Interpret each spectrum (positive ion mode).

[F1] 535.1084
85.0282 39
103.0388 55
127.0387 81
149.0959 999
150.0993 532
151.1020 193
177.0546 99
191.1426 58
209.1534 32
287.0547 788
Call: Composition C24H23O14+; not identified further. (p = 1.00). Elutes at 582 s.
Fragment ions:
  103.0388 C4H7O3+
  127.0387 C6H7O3+
  149.0959 C10H13O+
  177.0546 C10H9O3+
  287.0547 C15H11O6+

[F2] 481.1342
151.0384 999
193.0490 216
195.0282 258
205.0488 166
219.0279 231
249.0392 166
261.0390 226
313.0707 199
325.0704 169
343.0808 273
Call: Ion C22H25O12+, likely [M+H]+ of C22H24O12; structure open. (p = 0.97). Elutes at 531 s.
Fragment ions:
  151.0384 C8H7O3+
  193.0490 C10H9O4+
  195.0282 C9H7O5+
  205.0488 C11H9O4+
  219.0279 C11H7O5+
  249.0392 C12H9O6+
  261.0390 C13H9O6+

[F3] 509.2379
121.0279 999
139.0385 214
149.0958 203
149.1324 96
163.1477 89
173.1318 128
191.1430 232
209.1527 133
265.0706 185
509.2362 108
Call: Composition C26H37O10+; not identified further. (p = 0.94). Elutes at 545 s.
Fragment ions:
  121.0279 C7H5O2+
  139.0385 C7H7O3+
  149.0958 C10H13O+
  149.1324 C11H17+
  163.1477 C12H19+
  173.1318 C13H17+
  191.1430 C13H19O+
  209.1527 C13H21O2+
  509.2362 C26H37O10+ precursor

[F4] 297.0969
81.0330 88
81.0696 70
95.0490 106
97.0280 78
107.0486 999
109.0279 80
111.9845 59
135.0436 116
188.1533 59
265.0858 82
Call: Composition C14H17O7+; not identified further. (p = 1.00). Elutes at 558 s.
Fragment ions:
  81.0330 C5H5O+
  81.0696 C6H9+
  95.0490 C6H7O+
  97.0280 C5H5O2+
  107.0486 C7H7O+
  109.0279 C6H5O2+
  135.0436 C8H7O2+

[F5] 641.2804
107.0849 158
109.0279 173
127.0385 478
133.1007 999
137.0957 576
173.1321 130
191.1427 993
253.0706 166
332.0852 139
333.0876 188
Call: Composition C31H45O14+; not identified further. (p = 0.94). Elutes at 565 s.
Fragment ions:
  107.0849 C8H11+
  109.0279 C6H5O2+
  127.0385 C6H7O3+
  133.1007 C10H13+
  137.0957 C9H13O+
  173.1321 C13H17+
  191.1427 C13H19O+
  253.0706 C12H13O6+

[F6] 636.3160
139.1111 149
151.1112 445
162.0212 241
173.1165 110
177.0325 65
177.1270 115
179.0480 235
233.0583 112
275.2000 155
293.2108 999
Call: Composition C28H50N3O11S+; not identified further. (p = 0.95). Elutes at 619 s.
Fragment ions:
  139.1111 C9H15O+
  151.1112 C10H15O+
  162.0212 C5H8NO3S+
  173.1165 C9H17O3+
  177.1270 C12H17O+
  275.2000 C18H27O2+
  293.2108 C18H29O3+

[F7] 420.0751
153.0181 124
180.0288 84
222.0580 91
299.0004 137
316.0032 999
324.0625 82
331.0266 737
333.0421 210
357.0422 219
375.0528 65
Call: Composition C19H18NO8S+; not identified further. (p = 0.97). Elutes at 580 s.
Fragment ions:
  153.0181 C7H5O4+
  180.0288 C8H6NO4+
  222.0580 C11H12NO2S+
  316.0032 C15H8O6S+•
  331.0266 C16H11O6S+ (C3H7NO2 lost)
  333.0421 C16H13O6S+ (C3H5NO2 lost)
  357.0422 C18H13O6S+ (CH5NO2 lost)
  375.0528 C18H15O7S+ (CH3NO lost)

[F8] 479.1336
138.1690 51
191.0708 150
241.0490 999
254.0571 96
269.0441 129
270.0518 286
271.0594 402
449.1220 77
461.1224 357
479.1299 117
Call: Ion C26H23O9+, likely [M+H]+ of C26H22O9; structure open. (p = 0.99). Elutes at 606 s.
Chance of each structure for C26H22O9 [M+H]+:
  COc1cc(C2Oc3ccc4c(=O)c(-c5ccc(O)cc5)coc4c3OC2CO)cc(OC)c1O (in silico): 5%
  COc1cc(C2Oc3cc(O)c4c(=O)cc(-c5ccccc5)oc4c3OC2CO)cc(OC)c1O (in silico): 5%
  COc1cc(C2Oc3cc4oc(-c5ccccc5)cc(=O)c4c(O)c3OC2CO)cc(OC)c1O (in silico): 4%
  COc1cc(C2Oc3ccc(C=C4Oc5cc(O)ccc5C4=O)cc3OC2CO)cc(OC)c1O: 3%
  COc1cc(C2Oc3cc4oc(-c5ccc(O)cc5)cc(=O)c4cc3OC2CO)cc(OC)c1O (in silico): 3%
  none of these: 80%
Fragment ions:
  241.0490 C14H9O4+
  269.0441 C15H9O5+
  270.0518 C15H10O5+•
  271.0594 C15H11O5+
  449.1220 C25H21O8+ (CH2O lost)
  461.1224 C26H21O8+ (H2O lost)
  479.1299 C26H23O9+ precursor

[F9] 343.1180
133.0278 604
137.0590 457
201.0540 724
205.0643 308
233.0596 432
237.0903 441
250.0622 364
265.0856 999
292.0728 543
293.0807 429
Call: Ion C19H19O6+, likely [M+H]+ of C19H18O6; structure open. (p = 0.98). Elutes at 579 s.
Chance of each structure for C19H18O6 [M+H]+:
  Decarboxylated 8,5'-diferulic acid, COc1cc(C=Cc2cc(C=CC(=O)O)cc(OC)c2O)ccc1O: 14%
  COc1cc(C=Cc2cc(O)c(OC)cc2C=CC(=O)O)ccc1O: 8%
  none of these: 78%
Fragment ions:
  133.0278 C8H5O2+
  137.0590 C8H9O2+
  201.0540 C12H9O3+
  205.0643 C15H9O+
  233.0596 C16H9O2+
  237.0903 C16H13O2+
  250.0622 C16H10O3+•
  265.0856 C17H13O3+ (C2H6O3 lost)
  292.0728 C18H12O4+•

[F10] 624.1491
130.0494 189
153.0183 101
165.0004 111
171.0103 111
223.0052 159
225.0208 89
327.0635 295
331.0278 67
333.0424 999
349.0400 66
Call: Composition C26H30N3O13S+; not identified further. (p = 0.95). Elutes at 544 s.
Fragment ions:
  130.0494 C5H8NO3+
  153.0183 C7H5O4+
  165.0004 C8H5O2S+
  171.0103 C7H7O3S+
  223.0052 C10H7O4S+
  225.0208 C10H9O4S+
  331.0278 C12H11O11+

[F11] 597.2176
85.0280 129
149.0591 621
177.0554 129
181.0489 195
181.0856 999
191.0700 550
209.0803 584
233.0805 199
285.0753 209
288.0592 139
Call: Composition C28H37O14+; not identified further. (p = 1.00). Elutes at 561 s.
Fragment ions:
  85.0280 C4H5O2+
  149.0591 C9H9O2+
  181.0489 C9H9O4+
  181.0856 C10H13O3+
  191.0700 C11H11O3+
  209.0803 C11H13O4+
  233.0805 C13H13O4+
  285.0753 C16H13O5+

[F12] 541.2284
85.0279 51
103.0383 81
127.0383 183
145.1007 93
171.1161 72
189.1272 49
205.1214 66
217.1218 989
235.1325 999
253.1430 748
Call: Composition C26H37O12+; not identified further. (p = 1.00). Elutes at 581 s.
Fragment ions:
  85.0279 C4H5O2+
  103.0383 C4H7O3+
  127.0383 C6H7O3+
  145.1007 C11H13+
  171.1161 C13H15+
  189.1272 C13H17O+
  205.1214 C13H17O2+
  217.1218 C14H17O2+
  235.1325 C14H19O3+
  253.1430 C14H21O4+

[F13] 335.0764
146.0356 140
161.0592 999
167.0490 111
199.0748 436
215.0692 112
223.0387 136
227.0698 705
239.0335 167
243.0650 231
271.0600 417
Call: Ion C16H15O8+, likely [M+H]+ of C16H14O8; structure open. (p = 0.92). Elutes at 538 s.
Fragment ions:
  146.0356 C9H6O2+•
  161.0592 C10H9O2+
  167.0490 C12H7O+
  199.0748 C13H11O2+
  215.0692 C13H11O3+
  227.0698 C14H11O3+
  243.0650 C14H11O4+ (C2H4O4 lost)
  271.0600 C15H11O5+ (CH2O2 + H2O lost)

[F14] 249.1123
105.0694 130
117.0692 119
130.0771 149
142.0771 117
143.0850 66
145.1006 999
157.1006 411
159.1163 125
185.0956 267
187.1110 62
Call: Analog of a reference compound (CC1=CC2OC(=O)C(C)C2CCC(C(=O)O)=CCC1); mass difference -16.0313, -CH4. Formula C14H16O4, [M+H]+. The scaffold is a hypothesis. Elutes at 461 s.
Fragment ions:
  105.0694 C8H9+
  117.0692 C9H9+
  130.0771 C10H10+•
  142.0771 C11H10+•
  143.0850 C11H11+
  145.1006 C11H13+
  157.1006 C12H13+ (C2H4O4 lost)
  159.1163 C12H15+ (C2H2O4 lost)
  185.0956 C13H13O+ (CH2O2 + H2O lost)

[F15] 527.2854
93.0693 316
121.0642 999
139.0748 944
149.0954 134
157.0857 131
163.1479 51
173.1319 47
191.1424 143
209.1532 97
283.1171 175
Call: Composition C27H43O10+; not identified further. (p = 0.95). Elutes at 622 s.
Fragment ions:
  93.0693 C7H9+
  121.0642 C8H9O+
  139.0748 C8H11O2+
  149.0954 C10H13O+
  157.0857 C8H13O3+
  163.1479 C12H19+
  173.1319 C13H17+
  191.1424 C13H19O+
  209.1532 C13H21O2+
  283.1171 C14H19O6+

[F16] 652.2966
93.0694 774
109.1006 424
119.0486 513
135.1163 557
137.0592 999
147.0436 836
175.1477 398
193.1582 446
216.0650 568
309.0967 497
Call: Composition C32H46NO13+; not identified further. (p = 0.92). Elutes at 632 s.
Fragment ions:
  93.0694 C7H9+
  109.1006 C8H13+
  119.0486 C8H7O+
  135.1163 C10H15+
  137.0592 C8H9O2+
  147.0436 C9H7O2+
  175.1477 C13H19+
  193.1582 C13H21O+
  216.0650 C12H10NO3+

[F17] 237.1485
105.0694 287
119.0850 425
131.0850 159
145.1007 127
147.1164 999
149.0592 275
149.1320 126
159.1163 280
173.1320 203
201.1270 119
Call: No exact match. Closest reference: 3-methylidene-4-[(E)-3-methyl-4-(4-methyl-5-oxooxolan-2-yl)but-2-enyl]oxolan-2-one, C=C1C(=O)OCC1CC=C(C)CC1CC(C)C(=O)O1 ([M+H]+ 265.1434), shifted by -27.9949 (-CO). Formula C14H20O3, [M+H]+. The scaffold is a hypothesis. Elutes at 627 s.
Fragment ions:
  105.0694 C8H9+
  119.0850 C9H11+
  131.0850 C10H11+
  145.1007 C11H13+ (C3H8O3 lost)
  147.1164 C11H15+ (C3H6O3 lost)
  149.0592 C9H9O2+ (C5H12O lost)
  159.1163 C12H15+ (C2H6O3 lost)
  173.1320 C13H17+ (CH2O2 + H2O lost)
  201.1270 C14H17O+ (2 H2O lost)

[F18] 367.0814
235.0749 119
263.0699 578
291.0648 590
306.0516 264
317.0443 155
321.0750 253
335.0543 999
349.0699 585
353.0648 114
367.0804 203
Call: Ion C20H15O7+, likely [M+H]+ of C20H14O7; structure open. (p = 0.90). Elutes at 595 s.
Fragment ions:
  235.0749 C16H11O2+
  263.0699 C17H11O3+
  291.0648 C18H11O4+ (C2H4O3 lost)
  306.0516 C18H10O5+•
  321.0750 C19H13O5+ (CH2O2 lost)
  335.0543 C19H11O6+ (CH4O lost)
  349.0699 C20H13O6+ (H2O lost)
  353.0648 C19H13O7+ (CH2 lost)
  367.0804 C20H15O7+ precursor

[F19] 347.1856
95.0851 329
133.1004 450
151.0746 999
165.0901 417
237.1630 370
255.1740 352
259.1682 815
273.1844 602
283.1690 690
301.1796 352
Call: Composition C20H27O5+; not identified further. (p = 1.00). Elutes at 610 s.
Fragment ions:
  95.0851 C7H11+
  133.1004 C10H13+
  151.0746 C9H11O2+
  165.0901 C10H13O2+
  237.1630 C18H21+
  255.1740 C18H23O+ (C2H4O4 lost)
  259.1682 C17H23O2+ (C3H4O3 lost)
  273.1844 C18H25O2+ (C2H2O3 lost)
  283.1690 C19H23O2+ (CH2O2 + H2O lost)
  301.1796 C19H25O3+ (CH2O2 lost)

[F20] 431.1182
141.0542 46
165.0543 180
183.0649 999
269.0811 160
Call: Ion C18H23O12+, likely [M+H]+ of C18H22O12; structure open. Likely class: Organooxygen compounds. (p = 0.92). Elutes at 606 s.
Fragment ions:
  141.0542 C7H9O3+
  165.0543 C9H9O3+
  183.0649 C9H11O4+

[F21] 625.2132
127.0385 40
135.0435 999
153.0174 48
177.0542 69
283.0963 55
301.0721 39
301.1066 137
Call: Composition C29H37O15+; not identified further. (p = 0.99). Elutes at 586 s.
Fragment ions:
  127.0385 C6H7O3+
  135.0435 C8H7O2+
  153.0174 C7H5O4+
  177.0542 C10H9O3+
  301.1066 C17H17O5+

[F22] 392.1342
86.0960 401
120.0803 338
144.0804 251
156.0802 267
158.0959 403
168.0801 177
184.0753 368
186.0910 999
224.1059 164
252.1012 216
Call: Ion C19H22NO8+; neutral C19H21NO8, RDBE 10; structure open. Elutes at 599 s.
Fragment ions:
  86.0960 C5H12N+
  120.0803 C8H10N+
  144.0804 C10H10N+
  156.0802 C11H10N+
  158.0959 C11H12N+
  168.0801 C12H10N+
  184.0753 C12H10NO+
  186.0910 C12H12NO+
  224.1059 C15H14NO+
  252.1012 C16H14NO2+

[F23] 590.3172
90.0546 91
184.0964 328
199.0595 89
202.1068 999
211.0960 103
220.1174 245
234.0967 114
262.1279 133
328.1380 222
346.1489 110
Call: Formula only (level 4): ion C28H48NO12+; adduct uncertain. Elutes at 567 s.
Fragment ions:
  90.0546 C3H8NO2+
  184.0964 C9H14NO3+
  199.0595 C9H11O5+
  202.1068 C9H16NO4+
  211.0960 C11H15O4+
  220.1174 C9H18NO5+
  234.0967 C9H16NO6+
  262.1279 C11H20NO6+
  328.1380 C15H22NO7+
  346.1489 C15H24NO8+

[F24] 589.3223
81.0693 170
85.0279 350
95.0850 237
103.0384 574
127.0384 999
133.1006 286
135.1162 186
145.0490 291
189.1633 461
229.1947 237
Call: Composition C29H49O12+; not identified further. (p = 0.97). Elutes at 625 s.
Fragment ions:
  81.0693 C6H9+
  85.0279 C4H5O2+
  95.0850 C7H11+
  103.0384 C4H7O3+
  127.0384 C6H7O3+
  133.1006 C10H13+
  135.1162 C10H15+
  145.0490 C6H9O4+
  189.1633 C14H21+
  229.1947 C17H25+

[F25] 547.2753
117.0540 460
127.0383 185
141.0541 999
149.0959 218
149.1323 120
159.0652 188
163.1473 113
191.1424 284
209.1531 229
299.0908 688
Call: Ion C26H43O12+, likely [M+H]+ of C26H42O12; structure open. (p = 0.76). Elutes at 604 s.
Fragment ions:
  117.0540 C5H9O3+
  127.0383 C6H7O3+
  141.0541 C7H9O3+
  149.0959 C10H13O+
  149.1323 C11H17+
  159.0652 C7H11O4+
  163.1473 C12H19+
  191.1424 C13H19O+
  209.1531 C13H21O2+
  299.0908 C17H15O5+

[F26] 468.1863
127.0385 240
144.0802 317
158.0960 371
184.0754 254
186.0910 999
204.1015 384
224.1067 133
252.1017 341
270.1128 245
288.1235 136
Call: Ion C22H30NO10+, likely [M+H]+ of C22H29NO10; structure open. (p = 0.98). Elutes at 598 s.
Chance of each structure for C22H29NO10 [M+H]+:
  CC(O)(CC(=O)O)CC(=O)OCC1OC(OCCc2c[nH]c3ccccc23)C(O)C(O)C1O (in silico): 11%
  none of these: 89%
Fragment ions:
  127.0385 C6H7O3+
  144.0802 C10H10N+
  158.0960 C11H12N+
  184.0754 C12H10NO+
  186.0910 C12H12NO+
  204.1015 C12H14NO2+
  224.1067 C15H14NO+
  252.1017 C16H14NO2+

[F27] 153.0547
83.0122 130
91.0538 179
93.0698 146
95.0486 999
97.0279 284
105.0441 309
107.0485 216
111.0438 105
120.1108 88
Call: Composition C8H9O3+; not identified further. (p = 1.00). Elutes at 559 s.
Chance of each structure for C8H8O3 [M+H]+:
  Phenoxyacetic acid, O=C(O)COc1ccccc1: 30%
  none of these: 70%
Fragment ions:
  83.0122 C4H3O2+ (C4H6O lost)
  91.0538 C7H7+ (CH2O3 lost)
  95.0486 C6H7O+ (C2H2O2 lost)
  97.0279 C5H5O2+ (C3H4O lost)
  107.0485 C7H7O+ (CH2O2 lost)
  111.0438 C6H7O2+ (C2H2O lost)

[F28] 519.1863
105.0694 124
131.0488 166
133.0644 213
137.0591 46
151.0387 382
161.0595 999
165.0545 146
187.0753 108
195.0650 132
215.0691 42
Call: Composition C26H31O11+; not identified further. (p = 0.98). Elutes at 534 s.
Fragment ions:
  105.0694 C8H9+
  131.0488 C9H7O+
  133.0644 C9H9O+
  137.0591 C8H9O2+
  151.0387 C8H7O3+
  161.0595 C10H9O2+
  165.0545 C9H9O3+
  187.0753 C12H11O2+
  195.0650 C10H11O4+
  215.0691 C13H11O3+

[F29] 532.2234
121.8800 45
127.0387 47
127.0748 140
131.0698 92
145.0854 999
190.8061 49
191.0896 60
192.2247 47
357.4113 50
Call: Ion C20H38NO15+, likely [M+NH4]+ of C20H34O15; structure open. (p = 0.97). Elutes at 452 s.
Fragment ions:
  127.0387 C6H7O3+
  127.0748 C7H11O2+
  131.0698 C6H11O3+
  145.0854 C7H13O3+

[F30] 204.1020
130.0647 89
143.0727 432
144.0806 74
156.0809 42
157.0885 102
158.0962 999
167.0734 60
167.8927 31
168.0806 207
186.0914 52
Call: Ion C12H14NO2+, likely [M+H]+ of C12H13NO2; structure open. (p = 1.00). Elutes at 596 s.
Chance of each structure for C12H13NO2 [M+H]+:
  Indole-3-butyric acid, O=C(O)CCCc1c[nH]c2ccccc12: 13%
  3-(3-methyl-2-pyridinyl)cyclohexa-3,5-diene-1,2-diol, Cc1cccnc1C1=CC=CC(O)C1O: 5%
  none of these: 82%
Fragment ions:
  130.0647 C9H8N+ (C3H6O2 lost)
  143.0727 C10H9N+•
  144.0806 C10H10N+ (C2H4O2 lost)
  156.0809 C11H10N+ (CH4O2 lost)
  157.0885 C11H11N+•
  158.0962 C11H12N+ (CH2O2 lost)
  168.0806 C12H10N+ (2 H2O lost)
  186.0914 C12H12NO+ (H2O lost)

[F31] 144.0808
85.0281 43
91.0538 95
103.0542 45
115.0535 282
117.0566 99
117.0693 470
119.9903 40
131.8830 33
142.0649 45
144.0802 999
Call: Composition C10H10N+; not identified further. (p = 1.00). Elutes at 558 s.
Fragment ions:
  91.0538 C7H7+ (C3H3N lost)
  103.0542 C8H7+ (C2H3N lost)
  115.0535 C9H7+ (CH3N lost)
  117.0566 C8H7N+•
  117.0693 C9H9+ (HCN lost)
  144.0802 C10H10N+ precursor

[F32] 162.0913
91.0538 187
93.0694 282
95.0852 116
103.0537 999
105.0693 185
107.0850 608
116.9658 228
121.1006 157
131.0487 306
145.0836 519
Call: Composition C10H12NO+; not identified further. (p = 0.98). Elutes at 558 s.
Fragment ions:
  91.0538 C7H7+ (C3H5NO lost)
  93.0694 C7H9+ (C3H3NO lost)
  95.0852 C7H11+ (C3HNO lost)
  103.0537 C8H7+ (C2H5NO lost)
  105.0693 C8H9+ (C2H3NO lost)
  107.0850 C8H11+ (C2HNO lost)
  131.0487 C9H7O+ (CH5N lost)

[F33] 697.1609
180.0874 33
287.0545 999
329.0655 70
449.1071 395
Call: Ion C30H33O19+, likely [M+H]+ of C30H32O19; structure open. (p = 0.95). Elutes at 528 s.
Chance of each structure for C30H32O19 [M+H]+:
  O=C(O)CC(=O)OCC1OC(OCC2OC(Oc3c(-c4ccc(O)cc4)oc4cc(O)cc(O)c4c3=O)C(O)C(O)C2O)C(O)C(O)C1O (in silico): 9%
  O=C(O)CC(=O)OCC1OC(Oc2c(-c3ccc(OC4OC(CO)C(O)C(O)C4O)cc3)oc3cc(O)cc(O)c3c2=O)C(O)C(O)C1O (in silico): 4%
  Kaempferol 3-(6''-malonylglucoside)-7-glucoside, O=C(O)CC(=O)OCC1OC(Oc2c(-c3ccc(O)cc3)oc3cc(OC4OC(CO)C(O)C(O)C4O)cc(O)c3c2=O)C(O)C(O)C1O: 4%
  none of these: 83%
Fragment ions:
  287.0545 C15H11O6+
  449.1071 C21H21O11+

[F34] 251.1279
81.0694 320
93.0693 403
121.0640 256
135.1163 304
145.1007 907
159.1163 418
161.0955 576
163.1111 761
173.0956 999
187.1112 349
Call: Composition C14H19O4+; not identified further. (p = 1.00). Elutes at 566 s.
Fragment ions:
  81.0694 C6H9+
  93.0693 C7H9+
  121.0640 C8H9O+
  135.1163 C10H15+
  145.1007 C11H13+
  159.1163 C12H15+ (C2H4O4 lost)
  161.0955 C11H13O+ (C3H6O3 lost)
  163.1111 C11H15O+ (C3H4O3 lost)
  173.0956 C12H13O+ (C2H6O3 lost)
  187.1112 C13H15O+ (CH2O2 + H2O lost)

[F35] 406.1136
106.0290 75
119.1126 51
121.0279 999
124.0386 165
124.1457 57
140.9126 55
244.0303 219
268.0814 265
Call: Ion C19H20NO9+, likely [M+H]+ of C19H19NO9; structure open. (p = 0.96). Elutes at 496 s.
Chance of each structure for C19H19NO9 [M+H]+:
  O=C(OCC1OC(OC(=O)c2ccc(O)cc2)C(O)C(O)C1O)c1cccnc1 (in silico): 16%
  O=C(OCC1OC(OC(=O)c2cccnc2)C(O)C(O)C1O)c1ccc(O)cc1 (in silico): 3%
  none of these: 81%
Fragment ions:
  106.0290 C6H4NO+
  121.0279 C7H5O2+
  124.0386 C6H6NO2+
  268.0814 C12H14NO6+

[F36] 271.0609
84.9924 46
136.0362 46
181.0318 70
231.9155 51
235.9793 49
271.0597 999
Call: No annotation. Elutes at 460 s.

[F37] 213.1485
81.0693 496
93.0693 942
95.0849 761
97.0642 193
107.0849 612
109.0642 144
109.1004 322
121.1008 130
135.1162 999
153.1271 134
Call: Ion C12H21O3+, likely [M+H]+ of C12H20O3; structure open. (p = 0.94). Elutes at 556 s.
Fragment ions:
  81.0693 C6H9+
  93.0693 C7H9+
  95.0849 C7H11+
  97.0642 C6H9O+
  107.0849 C8H11+
  109.0642 C7H9O+
  109.1004 C8H13+
  121.1008 C9H13+ (C3H8O3 lost)
  135.1162 C10H15+ (C2H6O3 lost)
  153.1271 C10H17O+ (C2H4O2 lost)

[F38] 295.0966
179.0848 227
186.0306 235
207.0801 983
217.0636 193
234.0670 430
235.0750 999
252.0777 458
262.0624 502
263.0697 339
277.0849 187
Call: Composition C18H15O4+; not identified further. (p = 1.00). Elutes at 566 s.
Fragment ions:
  179.0848 C14H11+
  186.0306 C11H6O3+•
  207.0801 C15H11O+ (C3H4O3 lost)
  217.0636 C16H9O+ (C2H6O3 lost)
  234.0670 C16H10O2+•
  235.0750 C16H11O2+ (C2H4O2 lost)
  252.0777 C16H12O3+•
  263.0697 C17H11O3+ (CH4O lost)
  277.0849 C18H13O3+ (H2O lost)

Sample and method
Source: Sorghum bicolor
Instrument: Orbitrap Fusion
Preparation in this study: Roots ground under dry ice, methanol-chloroform-water extraction, polar phase concentrated 5x; Acquity HSS T3 UPLC, water/acetonitrile with formic acid, Orbitrap Fusion, positive ESI, data-dependent HCD MS2.
Material: root
Strain: accession PI29
Method: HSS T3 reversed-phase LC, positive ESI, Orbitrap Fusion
Project: Sorghum Root Metabolomics
